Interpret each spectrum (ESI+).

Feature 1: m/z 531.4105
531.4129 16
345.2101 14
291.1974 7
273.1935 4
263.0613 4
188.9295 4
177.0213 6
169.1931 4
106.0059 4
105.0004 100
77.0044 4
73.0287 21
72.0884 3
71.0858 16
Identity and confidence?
C30H59O5S+; most likely C30H58O5S as [M+H]+. No structure assigned. Confidence 0.96. Retention time: 5.8 min.
Structure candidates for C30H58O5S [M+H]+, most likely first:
0.44 Didodecyl 3,3'-sulphinylbispropionate, CCCCCCCCCCCCOC(=O)CC[S+]([O-])CCC(=O)OCCCCCCCCCCCC
0.04 CCCCCCCCCCCCOC(=O)CCSCCC(=O)OCCCCCCC(O)CCCCC
0.03 CCCCCCCCCCCCOC(=O)CCSCC(O)C(=O)OCCCCCCCCCCCC
0.03 CCCCCCCCCCCCOC(=O)CCSCCC(=O)OCCCCCCCCCCCCO (in silico)
0.46 none of these
Annotated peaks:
m/z 531.4129 precursor
m/z 345.2101 C18H33O4S+
m/z 177.0213 C6H9O4S+
m/z 105.0004 C3H5O2S+
m/z 73.0287 C3H5O2+
m/z 71.0858 C5H11+

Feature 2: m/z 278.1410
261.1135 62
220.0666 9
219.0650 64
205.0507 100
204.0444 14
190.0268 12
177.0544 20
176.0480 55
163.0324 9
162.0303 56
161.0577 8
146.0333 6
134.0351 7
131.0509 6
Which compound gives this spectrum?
The ion is C15H20NO4+. Confidence 0.99. Retention time: 3.3 min.
Annotated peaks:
m/z 261.1135 C15H17O4+ (loss of NH3)
m/z 219.0650 C12H11O4+ (loss of C3H9N)
m/z 205.0507 C11H9O4+ (loss of C4H11N)
m/z 177.0544 C10H9O3+
m/z 131.0509 C9H7O+

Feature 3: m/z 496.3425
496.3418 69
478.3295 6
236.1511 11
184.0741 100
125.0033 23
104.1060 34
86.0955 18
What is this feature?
The ion is C24H51NO7P+. Confidence 0.99. Retention time: 3.8 min.
Annotated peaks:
m/z 496.3418 precursor
m/z 478.3295 C24H49NO6P+ (loss of H2O)
m/z 104.1060 C5H14NO+
m/z 86.0955 C5H12N+

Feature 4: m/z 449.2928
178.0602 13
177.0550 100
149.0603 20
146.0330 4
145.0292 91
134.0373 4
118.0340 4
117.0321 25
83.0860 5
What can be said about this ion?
C26H41O6+; most likely C26H40O6 as [M+H]+. No structure assigned. Confidence 0.98. Retention time: 4.4 min.
Structure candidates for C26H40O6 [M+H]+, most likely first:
0.48 16-feruloyloxypalmitic acid, COc1cc(C=CC(=O)OCCCCCCCCCCCCCCCC(=O)O)ccc1O
0.03 COC(=O)CCCCCCCCCCCCCCOC(=O)C=Cc1ccc(O)c(OC)c1 (in silico)
0.49 none of these
Annotated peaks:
m/z 177.0550 C10H9O3+
m/z 149.0603 C9H9O2+
m/z 145.0292 C9H5O2+
m/z 117.0321 C8H5O+
m/z 83.0860 C6H11+

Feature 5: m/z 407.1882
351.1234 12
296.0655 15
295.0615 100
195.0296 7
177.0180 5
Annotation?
C25H27O5+; most likely C25H26O5 as [M+H]+. No structure assigned. Confidence 1.00. Retention time: 4.1 min.
Annotated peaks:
m/z 351.1234 C21H19O5+ (loss of C4H8)
m/z 295.0615 C17H11O5+
m/z 195.0296 C9H7O5+
m/z 177.0180 C9H5O4+

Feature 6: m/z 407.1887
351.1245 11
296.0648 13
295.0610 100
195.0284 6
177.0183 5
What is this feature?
C25H27O5+; most likely C25H26O5 as [M+H]+. No structure assigned. Confidence 1.00. Retention time: 4.1 min.
Annotated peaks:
m/z 351.1245 C21H19O5+ (loss of C4H8)
m/z 295.0610 C17H11O5+
m/z 195.0284 C9H7O5+
m/z 177.0183 C9H5O4+

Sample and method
Mass spectrometer: Maxis II HD Bruker q-TOF
Preparation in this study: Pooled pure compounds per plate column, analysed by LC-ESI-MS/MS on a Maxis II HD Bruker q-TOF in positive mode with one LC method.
Material: 5-(hydroxymethyl)-2-(2-hydroxy-6-methylheptan-2-yl)phenol
Run type: standard
Data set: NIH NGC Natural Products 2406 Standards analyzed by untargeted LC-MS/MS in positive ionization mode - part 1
